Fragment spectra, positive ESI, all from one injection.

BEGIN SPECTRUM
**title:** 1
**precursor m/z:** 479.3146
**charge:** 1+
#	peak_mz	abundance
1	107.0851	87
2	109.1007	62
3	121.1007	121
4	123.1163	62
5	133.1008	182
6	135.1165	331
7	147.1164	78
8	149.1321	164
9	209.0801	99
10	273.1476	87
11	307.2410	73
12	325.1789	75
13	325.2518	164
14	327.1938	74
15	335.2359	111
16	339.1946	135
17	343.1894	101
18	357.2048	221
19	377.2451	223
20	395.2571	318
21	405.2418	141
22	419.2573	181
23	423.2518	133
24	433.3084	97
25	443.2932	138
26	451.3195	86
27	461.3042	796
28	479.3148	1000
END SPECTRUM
Composition C31H43O4+; not identified further. This ion alone may not settle the call. Eluted at 6.2 min.
Assigned peaks: m/z 107.0851 C8H11+; m/z 109.1007 C8H13+; m/z 121.1007 C9H13+; m/z 123.1163 C9H15+; m/z 133.1008 C10H13+; m/z 135.1165 C10H15+; m/z 147.1164 C11H15+; m/z 149.1321 C11H17+; m/z 209.0801 C11H13O4+; m/z 273.1476 C17H21O3+; m/z 307.2410 C23H31+; m/z 325.1789 C21H25O3+; m/z 325.2518 C23H33O+; m/z 327.1938 C21H27O3+; m/z 335.2359 C24H31O+; m/z 339.1946 C22H27O3+; m/z 343.1894 C21H27O4+; m/z 357.2048 C22H29O4+; m/z 377.2451 C26H33O2+; m/z 395.2571 C26H35O3+ (C5H8O lost); m/z 405.2418 C27H33O3+ (C4H10O lost); m/z 419.2573 C28H35O3+ (C3H8O lost); m/z 423.2518 C27H35O4+ (C4H8 lost); m/z 433.3084 C30H41O2+ (CH2O2 lost); m/z 443.2932 C31H39O2+ (2 H2O lost); m/z 451.3195 C30H43O3+ (CO lost); m/z 461.3042 C31H41O3+ (H2O lost); m/z 479.3148 C31H43O4+ (precursor)

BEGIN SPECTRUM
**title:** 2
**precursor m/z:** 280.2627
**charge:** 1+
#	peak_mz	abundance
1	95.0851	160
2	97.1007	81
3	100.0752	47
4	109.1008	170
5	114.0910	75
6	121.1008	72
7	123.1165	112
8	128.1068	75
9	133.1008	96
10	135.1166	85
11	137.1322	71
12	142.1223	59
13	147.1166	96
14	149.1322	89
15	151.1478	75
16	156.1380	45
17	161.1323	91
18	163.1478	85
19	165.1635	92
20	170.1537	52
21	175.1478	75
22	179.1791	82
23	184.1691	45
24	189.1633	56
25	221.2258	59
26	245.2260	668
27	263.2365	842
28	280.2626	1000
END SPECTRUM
Composition C18H34NO+; not identified further. Eluted at 6.2 min.
Assigned peaks: m/z 95.0851 C7H11+; m/z 97.1007 C7H13+; m/z 100.0752 C5H10NO+; m/z 109.1008 C8H13+; m/z 114.0910 C6H12NO+; m/z 121.1008 C9H13+; m/z 123.1165 C9H15+; m/z 128.1068 C7H14NO+; m/z 133.1008 C10H13+; m/z 135.1166 C10H15+; m/z 137.1322 C10H17+; m/z 142.1223 C8H16NO+; m/z 147.1166 C11H15+; m/z 149.1322 C11H17+; m/z 151.1478 C11H19+; m/z 156.1380 C9H18NO+; m/z 163.1478 C12H19+; m/z 165.1635 C12H21+; m/z 170.1537 C10H20NO+; m/z 179.1791 C13H23+; m/z 184.1691 C11H22NO+ (C7H12 lost); m/z 221.2258 C16H29+ (C2H5NO lost); m/z 245.2260 C18H29+ (H2O + NH3 lost); m/z 263.2365 C18H31O+ (NH3 lost); m/z 280.2626 C18H34NO+ (precursor)

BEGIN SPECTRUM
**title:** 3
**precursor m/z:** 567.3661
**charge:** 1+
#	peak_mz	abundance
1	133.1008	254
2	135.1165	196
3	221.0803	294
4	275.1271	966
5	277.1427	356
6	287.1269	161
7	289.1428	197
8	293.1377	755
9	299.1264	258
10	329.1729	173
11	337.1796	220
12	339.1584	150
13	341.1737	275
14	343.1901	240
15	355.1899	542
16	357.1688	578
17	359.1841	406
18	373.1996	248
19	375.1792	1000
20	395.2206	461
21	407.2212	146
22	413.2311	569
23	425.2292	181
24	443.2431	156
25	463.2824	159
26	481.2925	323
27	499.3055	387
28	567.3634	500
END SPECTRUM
Composition C35H51O6+; not identified further. Eluted at 6.6 min.
Assigned peaks: m/z 133.1008 C10H13+; m/z 135.1165 C10H15+; m/z 221.0803 C12H13O4+; m/z 275.1271 C16H19O4+; m/z 277.1427 C16H21O4+; m/z 287.1269 C17H19O4+; m/z 289.1428 C17H21O4+; m/z 293.1377 C16H21O5+; m/z 299.1264 C18H19O4+; m/z 329.1729 C20H25O4+; m/z 337.1796 C22H25O3+; m/z 339.1584 C21H23O4+; m/z 341.1737 C21H25O4+; m/z 343.1901 C21H27O4+; m/z 355.1899 C22H27O4+; m/z 357.1688 C21H25O5+; m/z 359.1841 C21H27O5+; m/z 373.1996 C22H29O5+; m/z 375.1792 C21H27O6+; m/z 395.2206 C25H31O4+; m/z 407.2212 C26H31O4+; m/z 413.2311 C25H33O5+; m/z 425.2292 C26H33O5+; m/z 443.2431 C26H35O6+; m/z 463.2824 C30H39O4+; m/z 481.2925 C30H41O5+ (C5H10O lost); m/z 499.3055 C30H43O6+ (C5H8 lost); m/z 567.3634 C35H51O6+ (precursor)

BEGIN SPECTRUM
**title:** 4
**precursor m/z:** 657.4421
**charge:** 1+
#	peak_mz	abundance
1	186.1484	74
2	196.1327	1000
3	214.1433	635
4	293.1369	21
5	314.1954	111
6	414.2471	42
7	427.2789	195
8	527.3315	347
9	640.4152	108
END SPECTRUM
Formula C33H57N3O9, ion [M+NH4]+. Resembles Enniatin B (CC(C)C1OC(=O)C(C(C)C)N(C)C(=O)C(C(C)C)OC(=O)C(C(C)C)N(C)C(=O)C(C(C)C)OC(=O)C(C(C)C)N(C)C1=O) but not peak for peak; possibly an isomer. Class: Organic acids and derivatives / Peptidomimetics. Eluted at 6.1 min.
Assigned peaks: m/z 196.1327 C11H18NO2+; m/z 214.1433 C11H20NO3+; m/z 427.2789 C22H39N2O6+; m/z 527.3315 C27H47N2O8+; m/z 640.4152 C33H58N3O9+ (NH3 lost)

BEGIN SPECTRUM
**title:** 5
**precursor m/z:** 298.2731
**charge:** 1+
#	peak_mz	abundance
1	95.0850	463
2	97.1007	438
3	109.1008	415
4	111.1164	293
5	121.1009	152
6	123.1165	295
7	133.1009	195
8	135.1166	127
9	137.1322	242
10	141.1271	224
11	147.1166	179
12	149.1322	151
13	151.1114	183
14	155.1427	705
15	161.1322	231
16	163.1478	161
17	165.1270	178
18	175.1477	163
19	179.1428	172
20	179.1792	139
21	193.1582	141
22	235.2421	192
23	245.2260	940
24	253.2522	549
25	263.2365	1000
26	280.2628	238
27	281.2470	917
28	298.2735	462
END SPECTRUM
Composition C18H36NO2+; not identified further. Eluted at 6.8 min.
Assigned peaks: m/z 95.0850 C7H11+; m/z 97.1007 C7H13+; m/z 109.1008 C8H13+; m/z 111.1164 C8H15+; m/z 121.1009 C9H13+; m/z 123.1165 C9H15+; m/z 133.1009 C10H13+; m/z 135.1166 C10H15+; m/z 137.1322 C10H17+; m/z 141.1271 C9H17O+; m/z 147.1166 C11H15+; m/z 149.1322 C11H17+; m/z 151.1114 C10H15O+; m/z 155.1427 C10H19O+; m/z 161.1322 C12H17+; m/z 163.1478 C12H19+; m/z 179.1792 C13H23+; m/z 235.2421 C17H31+ (CH5NO2 lost); m/z 245.2260 C18H29+ (2 H2O + NH3 lost); m/z 253.2522 C17H33O+ (CH3NO lost); m/z 263.2365 C18H31O+ (H2O + NH3 lost); m/z 280.2628 C18H34NO+ (H2O lost); m/z 281.2470 C18H33O2+ (NH3 lost); m/z 298.2735 C18H36NO2+ (precursor)

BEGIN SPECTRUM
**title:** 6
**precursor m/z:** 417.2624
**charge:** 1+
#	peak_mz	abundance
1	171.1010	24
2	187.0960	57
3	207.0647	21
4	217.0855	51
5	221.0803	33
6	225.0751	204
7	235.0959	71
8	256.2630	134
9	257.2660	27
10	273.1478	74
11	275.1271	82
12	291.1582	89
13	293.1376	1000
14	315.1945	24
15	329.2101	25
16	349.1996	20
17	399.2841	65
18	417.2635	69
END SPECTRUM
Ion C25H37O5+, likely [M+H]+ of C25H36O5; structure open. Eluted at 6.2 min.
Assigned peaks: m/z 187.0960 C9H15O4+; m/z 217.0855 C13H13O3+; m/z 225.0751 C11H13O5+; m/z 235.0959 C13H15O4+; m/z 273.1478 C17H21O3+; m/z 275.1271 C16H19O4+; m/z 291.1582 C17H23O4+; m/z 293.1376 C16H21O5+; m/z 417.2635 C25H37O5+ (precursor)
Ranked candidates for C25H36O5 [M+H]+: 44% Colupox a, CC(C)=CCC1(CC=C(C)C)C(=O)C(C(=O)C(C)C)=C2OC(C(C)(C)O)CC2=C1O; 17% CC(C)=CCC1(O)C(=O)C(CC=C(C)C)(CC=C(C)C)C(=O)C(C(=O)C(C)C)=C1O; 39% other

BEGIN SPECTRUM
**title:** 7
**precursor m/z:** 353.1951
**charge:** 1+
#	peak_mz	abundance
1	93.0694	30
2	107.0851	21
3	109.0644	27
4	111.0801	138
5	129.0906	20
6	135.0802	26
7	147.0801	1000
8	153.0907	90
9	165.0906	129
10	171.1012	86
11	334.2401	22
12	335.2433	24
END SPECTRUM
Ion C19H29O6+, likely [M+H]+ of C19H28O6; structure open. Eluted at 6.7 min.
Assigned peaks: m/z 111.0801 C7H11O+; m/z 147.0801 C10H11O+; m/z 153.0907 C9H13O2+; m/z 165.0906 C10H13O2+; m/z 171.1012 C9H15O3+

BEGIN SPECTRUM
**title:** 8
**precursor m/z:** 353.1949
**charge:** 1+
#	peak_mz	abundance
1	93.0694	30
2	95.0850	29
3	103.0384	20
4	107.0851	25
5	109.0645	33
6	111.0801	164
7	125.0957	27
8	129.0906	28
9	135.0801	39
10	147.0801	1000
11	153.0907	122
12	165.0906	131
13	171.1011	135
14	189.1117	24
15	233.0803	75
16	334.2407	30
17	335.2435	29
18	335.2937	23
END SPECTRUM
Ion C19H29O6+, likely [M+H]+ of C19H28O6; structure open. Eluted at 6.5 min.
Assigned peaks: m/z 111.0801 C7H11O+; m/z 147.0801 C10H11O+; m/z 153.0907 C9H13O2+; m/z 165.0906 C10H13O2+; m/z 171.1011 C9H15O3+

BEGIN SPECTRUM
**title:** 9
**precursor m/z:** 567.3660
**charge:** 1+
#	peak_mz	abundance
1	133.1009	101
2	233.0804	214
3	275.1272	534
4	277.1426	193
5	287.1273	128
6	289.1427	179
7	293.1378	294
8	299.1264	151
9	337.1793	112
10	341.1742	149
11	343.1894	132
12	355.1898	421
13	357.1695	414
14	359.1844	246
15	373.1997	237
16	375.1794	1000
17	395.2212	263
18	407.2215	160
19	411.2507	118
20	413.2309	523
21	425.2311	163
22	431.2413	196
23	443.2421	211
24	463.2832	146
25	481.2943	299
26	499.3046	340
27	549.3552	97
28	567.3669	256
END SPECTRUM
Composition C35H51O6+; not identified further. Eluted at 6.8 min.
Assigned peaks: m/z 133.1009 C10H13+; m/z 233.0804 C13H13O4+; m/z 275.1272 C16H19O4+; m/z 277.1426 C16H21O4+; m/z 287.1273 C17H19O4+; m/z 289.1427 C17H21O4+; m/z 293.1378 C16H21O5+; m/z 299.1264 C18H19O4+; m/z 337.1793 C22H25O3+; m/z 341.1742 C21H25O4+; m/z 343.1894 C21H27O4+; m/z 355.1898 C22H27O4+; m/z 357.1695 C21H25O5+; m/z 359.1844 C21H27O5+; m/z 373.1997 C22H29O5+; m/z 375.1794 C21H27O6+; m/z 395.2212 C25H31O4+; m/z 407.2215 C26H31O4+; m/z 411.2507 C26H35O4+; m/z 413.2309 C25H33O5+; m/z 425.2311 C26H33O5+; m/z 431.2413 C25H35O6+; m/z 443.2421 C26H35O6+; m/z 463.2832 C30H39O4+; m/z 481.2943 C30H41O5+ (C5H10O lost); m/z 499.3046 C30H43O6+ (C5H8 lost); m/z 549.3552 C35H49O5+ (H2O lost); m/z 567.3669 C35H51O6+ (precursor)

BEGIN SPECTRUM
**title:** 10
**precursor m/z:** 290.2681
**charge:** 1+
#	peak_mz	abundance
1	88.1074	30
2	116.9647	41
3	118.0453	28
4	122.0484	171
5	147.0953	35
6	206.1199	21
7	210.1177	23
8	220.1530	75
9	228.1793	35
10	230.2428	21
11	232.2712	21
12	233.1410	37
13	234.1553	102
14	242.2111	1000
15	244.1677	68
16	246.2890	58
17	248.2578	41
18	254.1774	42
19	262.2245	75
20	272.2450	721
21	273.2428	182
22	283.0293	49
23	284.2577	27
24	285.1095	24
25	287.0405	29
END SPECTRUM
Composition C16H36NO3+; not identified further. Eluted at 6.5 min.
Assigned peaks: m/z 242.2111 C14H28NO2+ (C2H8O lost); m/z 273.2428 C16H33O3+ (NH3 lost)
Ranked candidates for C16H32O3 [M+NH4]+: 26% hydroxyhexadecanoate, CCCCCCCCCCCCCCC(O)C(=O)O; 7% 16-hydroxypalmitic acid, O=C(O)CCCCCCCCCCCCCCCO; 67% other

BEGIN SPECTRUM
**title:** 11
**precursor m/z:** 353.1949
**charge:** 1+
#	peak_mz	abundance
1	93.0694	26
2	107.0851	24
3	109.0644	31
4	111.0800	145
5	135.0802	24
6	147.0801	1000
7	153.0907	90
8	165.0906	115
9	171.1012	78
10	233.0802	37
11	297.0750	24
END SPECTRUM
Ion C19H29O6+, likely [M+H]+ of C19H28O6; structure open. Eluted at 6.4 min.
Assigned peaks: m/z 111.0800 C7H11O+; m/z 147.0801 C10H11O+; m/z 153.0907 C9H13O2+; m/z 165.0906 C10H13O2+; m/z 171.1012 C9H15O3+

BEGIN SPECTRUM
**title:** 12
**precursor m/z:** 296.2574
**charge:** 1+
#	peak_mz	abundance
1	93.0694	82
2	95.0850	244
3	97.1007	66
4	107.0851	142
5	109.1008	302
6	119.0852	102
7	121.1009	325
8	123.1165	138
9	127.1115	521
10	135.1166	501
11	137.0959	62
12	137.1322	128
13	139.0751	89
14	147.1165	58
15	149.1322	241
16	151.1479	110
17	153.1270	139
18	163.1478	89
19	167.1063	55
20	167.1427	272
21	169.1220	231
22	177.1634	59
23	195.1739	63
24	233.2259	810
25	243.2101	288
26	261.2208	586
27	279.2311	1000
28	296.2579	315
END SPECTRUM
Composition C18H34NO2+; not identified further. Eluted at 6.5 min.
Assigned peaks: m/z 93.0694 C7H9+; m/z 95.0850 C7H11+; m/z 97.1007 C7H13+; m/z 107.0851 C8H11+; m/z 109.1008 C8H13+; m/z 119.0852 C9H11+; m/z 121.1009 C9H13+; m/z 123.1165 C9H15+; m/z 127.1115 C8H15O+; m/z 135.1166 C10H15+; m/z 137.0959 C9H13O+; m/z 137.1322 C10H17+; m/z 139.0751 C8H11O2+; m/z 147.1165 C11H15+; m/z 149.1322 C11H17+; m/z 151.1479 C11H19+; m/z 153.1270 C10H17O+; m/z 163.1478 C12H19+; m/z 167.1063 C10H15O2+; m/z 167.1427 C11H19O+; m/z 169.1220 C10H17O2+; m/z 177.1634 C13H21+; m/z 195.1739 C13H23O+; m/z 233.2259 C17H29+ (CH5NO2 lost); m/z 243.2101 C18H27+ (2 H2O + NH3 lost); m/z 261.2208 C18H29O+ (H2O + NH3 lost); m/z 279.2311 C18H31O2+ (NH3 lost); m/z 296.2579 C18H34NO2+ (precursor)

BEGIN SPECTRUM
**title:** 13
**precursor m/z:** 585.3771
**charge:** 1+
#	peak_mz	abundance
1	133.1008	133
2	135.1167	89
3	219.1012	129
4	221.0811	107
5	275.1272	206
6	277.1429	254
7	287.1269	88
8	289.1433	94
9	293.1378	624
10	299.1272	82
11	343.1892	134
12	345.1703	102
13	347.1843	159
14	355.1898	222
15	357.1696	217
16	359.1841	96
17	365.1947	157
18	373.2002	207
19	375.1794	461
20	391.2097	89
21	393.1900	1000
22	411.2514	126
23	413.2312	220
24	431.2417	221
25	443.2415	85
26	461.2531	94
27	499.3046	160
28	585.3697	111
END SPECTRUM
Ion C35H53O7+, likely [M+H]+ of C35H52O7; structure open. Eluted at 6.6 min.
Assigned peaks: m/z 133.1008 C10H13+; m/z 135.1167 C10H15+; m/z 219.1012 C13H15O3+; m/z 221.0811 C12H13O4+; m/z 275.1272 C16H19O4+; m/z 277.1429 C16H21O4+; m/z 287.1269 C17H19O4+; m/z 289.1433 C17H21O4+; m/z 293.1378 C16H21O5+; m/z 299.1272 C18H19O4+; m/z 343.1892 C21H27O4+; m/z 347.1843 C20H27O5+; m/z 355.1898 C22H27O4+; m/z 357.1696 C21H25O5+; m/z 359.1841 C21H27O5+; m/z 365.1947 C20H29O6+; m/z 373.2002 C22H29O5+; m/z 375.1794 C21H27O6+; m/z 391.2097 C22H31O6+; m/z 393.1900 C21H29O7+; m/z 411.2514 C26H35O4+; m/z 413.2312 C25H33O5+; m/z 431.2417 C25H35O6+; m/z 443.2415 C26H35O6+; m/z 461.2531 C26H37O7+; m/z 499.3046 C30H43O6+ (C5H10O lost); m/z 585.3697 C35H53O7+ (precursor)

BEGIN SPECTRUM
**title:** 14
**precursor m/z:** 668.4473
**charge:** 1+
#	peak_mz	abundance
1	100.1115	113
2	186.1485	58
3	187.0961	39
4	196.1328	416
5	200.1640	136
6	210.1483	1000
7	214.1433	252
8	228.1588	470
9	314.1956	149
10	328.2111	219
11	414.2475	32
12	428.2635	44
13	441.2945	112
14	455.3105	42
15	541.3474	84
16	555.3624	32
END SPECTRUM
Composition C35H62N3O9+; not identified further. Class: Peptidomimetics. Eluted at 6.7 min.
Assigned peaks: m/z 100.1115 C6H14N+; m/z 186.1485 C10H20NO2+; m/z 196.1328 C11H18NO2+; m/z 200.1640 C11H22NO2+; m/z 210.1483 C12H20NO2+; m/z 214.1433 C11H20NO3+; m/z 228.1588 C12H22NO3+; m/z 314.1956 C16H28NO5+; m/z 328.2111 C17H30NO5+; m/z 428.2635 C22H38NO7+; m/z 441.2945 C23H41N2O6+; m/z 455.3105 C24H43N2O6+; m/z 541.3474 C28H49N2O8+

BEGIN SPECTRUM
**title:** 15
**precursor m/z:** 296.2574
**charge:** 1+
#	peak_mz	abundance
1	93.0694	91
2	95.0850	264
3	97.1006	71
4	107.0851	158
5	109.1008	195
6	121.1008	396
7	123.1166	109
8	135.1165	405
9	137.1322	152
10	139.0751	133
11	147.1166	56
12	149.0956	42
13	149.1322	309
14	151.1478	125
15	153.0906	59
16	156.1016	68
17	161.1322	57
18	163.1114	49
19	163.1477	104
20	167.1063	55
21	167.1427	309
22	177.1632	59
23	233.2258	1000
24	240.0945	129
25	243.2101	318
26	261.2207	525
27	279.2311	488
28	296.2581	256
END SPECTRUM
Composition C18H34NO2+; not identified further. Eluted at 6.8 min.
Assigned peaks: m/z 93.0694 C7H9+; m/z 95.0850 C7H11+; m/z 97.1006 C7H13+; m/z 107.0851 C8H11+; m/z 109.1008 C8H13+; m/z 121.1008 C9H13+; m/z 123.1166 C9H15+; m/z 135.1165 C10H15+; m/z 137.1322 C10H17+; m/z 139.0751 C8H11O2+; m/z 147.1166 C11H15+; m/z 149.0956 C10H13O+; m/z 149.1322 C11H17+; m/z 151.1478 C11H19+; m/z 153.0906 C9H13O2+; m/z 156.1016 C8H14NO2+; m/z 161.1322 C12H17+; m/z 163.1477 C12H19+; m/z 167.1063 C10H15O2+; m/z 167.1427 C11H19O+; m/z 177.1632 C13H21+; m/z 233.2258 C17H29+ (CH5NO2 lost); m/z 243.2101 C18H27+ (2 H2O + NH3 lost); m/z 261.2207 C18H29O+ (H2O + NH3 lost); m/z 279.2311 C18H31O2+ (NH3 lost); m/z 296.2581 C18H34NO2+ (precursor)

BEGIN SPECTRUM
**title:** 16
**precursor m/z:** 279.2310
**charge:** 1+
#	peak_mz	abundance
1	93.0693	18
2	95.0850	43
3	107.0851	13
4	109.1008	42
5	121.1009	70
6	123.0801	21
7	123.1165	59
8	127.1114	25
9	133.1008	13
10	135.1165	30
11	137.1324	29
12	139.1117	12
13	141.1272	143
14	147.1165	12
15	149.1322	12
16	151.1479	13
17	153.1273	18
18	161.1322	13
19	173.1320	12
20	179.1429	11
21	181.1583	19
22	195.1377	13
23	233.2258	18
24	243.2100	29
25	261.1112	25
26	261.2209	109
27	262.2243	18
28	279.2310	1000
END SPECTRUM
Composition C18H31O2+; not identified further. Eluted at 6.1 min.
Assigned peaks: m/z 93.0693 C7H9+; m/z 95.0850 C7H11+; m/z 107.0851 C8H11+; m/z 109.1008 C8H13+; m/z 121.1009 C9H13+; m/z 123.0801 C8H11O+; m/z 123.1165 C9H15+; m/z 127.1114 C8H15O+; m/z 133.1008 C10H13+; m/z 135.1165 C10H15+; m/z 137.1324 C10H17+; m/z 139.1117 C9H15O+; m/z 141.1272 C9H17O+; m/z 147.1165 C11H15+; m/z 149.1322 C11H17+; m/z 151.1479 C11H19+; m/z 153.1273 C10H17O+; m/z 161.1322 C12H17+; m/z 179.1429 C12H19O+; m/z 181.1583 C12H21O+ (C6H10O lost); m/z 195.1377 C12H19O2+ (C6H12 lost); m/z 233.2258 C17H29+ (CH2O2 lost); m/z 243.2100 C18H27+ (2 H2O lost); m/z 261.2209 C18H29O+ (H2O lost); m/z 279.2310 C18H31O2+ (precursor)

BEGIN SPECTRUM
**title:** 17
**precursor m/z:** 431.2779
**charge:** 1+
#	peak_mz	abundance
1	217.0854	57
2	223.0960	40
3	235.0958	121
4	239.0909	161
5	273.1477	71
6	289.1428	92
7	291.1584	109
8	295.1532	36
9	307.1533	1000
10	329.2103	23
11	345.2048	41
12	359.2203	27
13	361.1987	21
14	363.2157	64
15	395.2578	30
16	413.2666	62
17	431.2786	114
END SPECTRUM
Ion C26H39O5+, likely [M+H]+ of C26H38O5; structure open. Eluted at 6.8 min.
Assigned peaks: m/z 217.0854 C13H13O3+; m/z 223.0960 C12H15O4+; m/z 235.0958 C13H15O4+; m/z 239.0909 C12H15O5+; m/z 273.1477 C17H21O3+; m/z 289.1428 C17H21O4+; m/z 291.1584 C17H23O4+; m/z 307.1533 C17H23O5+; m/z 345.2048 C21H29O4+ (C5H10O lost); m/z 363.2157 C21H31O5+ (C5H8 lost); m/z 413.2666 C26H37O4+ (H2O lost); m/z 431.2786 C26H39O5+ (precursor)
Ranked candidates for C26H38O5 [M+H]+: 19% Lupulone C, CC(C)=CCC1(CC=C(C)C)C(=O)C(C(=O)CC(C)C)=C2OC(C(C)(C)O)CC2=C1O; 6% CC(C)=CCC1=C2OC(C(C)(C)O)CC2(CC=C(C)C)C(=O)C(C(=O)CC(C)C)=C1O; 4% CCC(C)C(=O)C1=C(O)C(CC=C(C)C)=C2OC(C(C)(C)O)CC2(CC=C(C)C)C1=O (in silico); 3% CCC(C)C(=O)C1=C2OC(C(C)(C)O)CC2=C(O)C(CC=C(C)C)(CC=C(C)C)C1=O; 68% other

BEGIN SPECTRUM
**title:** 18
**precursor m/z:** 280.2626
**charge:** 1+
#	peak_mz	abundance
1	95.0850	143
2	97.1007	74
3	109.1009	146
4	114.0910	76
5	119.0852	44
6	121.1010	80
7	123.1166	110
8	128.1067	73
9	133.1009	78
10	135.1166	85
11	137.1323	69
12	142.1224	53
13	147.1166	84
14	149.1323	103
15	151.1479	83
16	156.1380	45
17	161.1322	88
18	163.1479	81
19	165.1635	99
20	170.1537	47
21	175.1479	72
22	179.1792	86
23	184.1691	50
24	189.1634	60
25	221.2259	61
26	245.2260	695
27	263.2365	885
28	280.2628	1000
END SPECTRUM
Composition C18H34NO+; not identified further. Eluted at 6.8 min.
Assigned peaks: m/z 95.0850 C7H11+; m/z 97.1007 C7H13+; m/z 109.1009 C8H13+; m/z 114.0910 C6H12NO+; m/z 119.0852 C9H11+; m/z 121.1010 C9H13+; m/z 123.1166 C9H15+; m/z 128.1067 C7H14NO+; m/z 133.1009 C10H13+; m/z 135.1166 C10H15+; m/z 137.1323 C10H17+; m/z 142.1224 C8H16NO+; m/z 147.1166 C11H15+; m/z 149.1323 C11H17+; m/z 151.1479 C11H19+; m/z 156.1380 C9H18NO+; m/z 163.1479 C12H19+; m/z 165.1635 C12H21+; m/z 170.1537 C10H20NO+; m/z 179.1792 C13H23+; m/z 184.1691 C11H22NO+ (C7H12 lost); m/z 221.2259 C16H29+ (C2H5NO lost); m/z 245.2260 C18H29+ (H2O + NH3 lost); m/z 263.2365 C18H31O+ (NH3 lost); m/z 280.2628 C18H34NO+ (precursor)

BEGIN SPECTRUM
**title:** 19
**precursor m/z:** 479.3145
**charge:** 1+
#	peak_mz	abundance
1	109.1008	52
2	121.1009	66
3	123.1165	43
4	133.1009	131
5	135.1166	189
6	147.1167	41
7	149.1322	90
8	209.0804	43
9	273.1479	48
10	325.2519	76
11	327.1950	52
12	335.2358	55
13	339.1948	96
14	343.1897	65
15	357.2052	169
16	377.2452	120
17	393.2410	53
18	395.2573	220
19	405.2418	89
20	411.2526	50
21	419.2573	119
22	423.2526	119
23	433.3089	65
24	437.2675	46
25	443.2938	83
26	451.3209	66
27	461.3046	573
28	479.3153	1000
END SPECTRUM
Composition C31H43O4+; not identified further. This ion alone may not settle the call. Eluted at 6.0 min.
Assigned peaks: m/z 109.1008 C8H13+; m/z 121.1009 C9H13+; m/z 123.1165 C9H15+; m/z 133.1009 C10H13+; m/z 135.1166 C10H15+; m/z 147.1167 C11H15+; m/z 149.1322 C11H17+; m/z 209.0804 C11H13O4+; m/z 273.1479 C17H21O3+; m/z 325.2519 C23H33O+; m/z 327.1950 C21H27O3+; m/z 335.2358 C24H31O+; m/z 339.1948 C22H27O3+; m/z 343.1897 C21H27O4+; m/z 357.2052 C22H29O4+; m/z 377.2452 C26H33O2+; m/z 393.2410 C26H33O3+ (C5H10O lost); m/z 395.2573 C26H35O3+ (C5H8O lost); m/z 405.2418 C27H33O3+ (C4H10O lost); m/z 411.2526 C26H35O4+ (C5H8 lost); m/z 419.2573 C28H35O3+ (C3H8O lost); m/z 423.2526 C27H35O4+ (C4H8 lost); m/z 433.3089 C30H41O2+ (CH2O2 lost); m/z 437.2675 C28H37O4+ (C3H6 lost); m/z 443.2938 C31H39O2+ (2 H2O lost); m/z 451.3209 C30H43O3+ (CO lost); m/z 461.3046 C31H41O3+ (H2O lost); m/z 479.3153 C31H43O4+ (precursor)

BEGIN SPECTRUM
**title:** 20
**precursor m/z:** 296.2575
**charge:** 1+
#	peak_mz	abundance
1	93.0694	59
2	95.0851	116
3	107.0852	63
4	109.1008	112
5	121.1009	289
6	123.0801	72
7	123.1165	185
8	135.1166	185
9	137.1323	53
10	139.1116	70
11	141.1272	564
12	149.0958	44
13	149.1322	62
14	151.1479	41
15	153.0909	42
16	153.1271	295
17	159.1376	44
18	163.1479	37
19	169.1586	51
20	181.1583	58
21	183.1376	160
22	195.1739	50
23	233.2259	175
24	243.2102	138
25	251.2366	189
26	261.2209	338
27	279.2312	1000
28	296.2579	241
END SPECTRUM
Composition C18H34NO2+; not identified further. Eluted at 6.1 min.
Assigned peaks: m/z 93.0694 C7H9+; m/z 95.0851 C7H11+; m/z 107.0852 C8H11+; m/z 109.1008 C8H13+; m/z 121.1009 C9H13+; m/z 123.0801 C8H11O+; m/z 123.1165 C9H15+; m/z 135.1166 C10H15+; m/z 137.1323 C10H17+; m/z 139.1116 C9H15O+; m/z 141.1272 C9H17O+; m/z 149.0958 C10H13O+; m/z 149.1322 C11H17+; m/z 151.1479 C11H19+; m/z 153.0909 C9H13O2+; m/z 153.1271 C10H17O+; m/z 159.1376 C9H19O2+; m/z 169.1586 C11H21O+; m/z 181.1583 C12H21O+; m/z 183.1376 C11H19O2+; m/z 195.1739 C13H23O+; m/z 233.2259 C17H29+ (CH5NO2 lost); m/z 243.2102 C18H27+ (2 H2O + NH3 lost); m/z 251.2366 C17H31O+ (CH3NO lost); m/z 261.2209 C18H29O+ (H2O + NH3 lost); m/z 279.2312 C18H31O2+ (NH3 lost); m/z 296.2579 C18H34NO2+ (precursor)

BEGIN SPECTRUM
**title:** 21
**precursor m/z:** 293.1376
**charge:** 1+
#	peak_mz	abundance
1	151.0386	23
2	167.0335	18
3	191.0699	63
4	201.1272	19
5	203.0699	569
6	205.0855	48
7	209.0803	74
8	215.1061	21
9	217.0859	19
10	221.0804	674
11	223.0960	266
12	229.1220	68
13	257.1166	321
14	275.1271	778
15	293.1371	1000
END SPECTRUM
Composition C16H21O5+; not identified further. Eluted at 6.3 min.
Assigned peaks: m/z 191.0699 C11H11O3+; m/z 203.0699 C12H11O3+ (C4H10O2 lost); m/z 205.0855 C12H13O3+ (C4H8O2 lost); m/z 209.0803 C11H13O4+ (C5H8O lost); m/z 221.0804 C12H13O4+ (C4H8O lost); m/z 223.0960 C12H15O4+ (C4H6O lost); m/z 229.1220 C15H17O2+ (CH2O2 + H2O lost); m/z 257.1166 C16H17O3+ (2 H2O lost); m/z 275.1271 C16H19O4+ (H2O lost); m/z 293.1371 C16H21O5+ (precursor)

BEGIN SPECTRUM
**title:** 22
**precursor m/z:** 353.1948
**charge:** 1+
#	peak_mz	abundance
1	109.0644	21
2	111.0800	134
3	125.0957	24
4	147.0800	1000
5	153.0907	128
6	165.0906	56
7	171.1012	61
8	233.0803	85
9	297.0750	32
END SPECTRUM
Composition C19H29O6+; not identified further. Eluted at 6.2 min.
Assigned peaks: m/z 111.0800 C7H11O+; m/z 147.0800 C10H11O+; m/z 153.0907 C9H13O2+; m/z 165.0906 C10H13O2+; m/z 171.1012 C9H15O3+

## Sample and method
Source given for the study: soil microbial community
Instrument: LTQ Orbitrap Velos Pro
Study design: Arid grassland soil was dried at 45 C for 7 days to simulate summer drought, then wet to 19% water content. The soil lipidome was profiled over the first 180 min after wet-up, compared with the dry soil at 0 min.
This injection: material: arid grassland soil; method: LC-MS/MS positive mode, reversed-phase lipidomics; time: 0 min after wet-up; treatment: dry soil, no rewetting
Title: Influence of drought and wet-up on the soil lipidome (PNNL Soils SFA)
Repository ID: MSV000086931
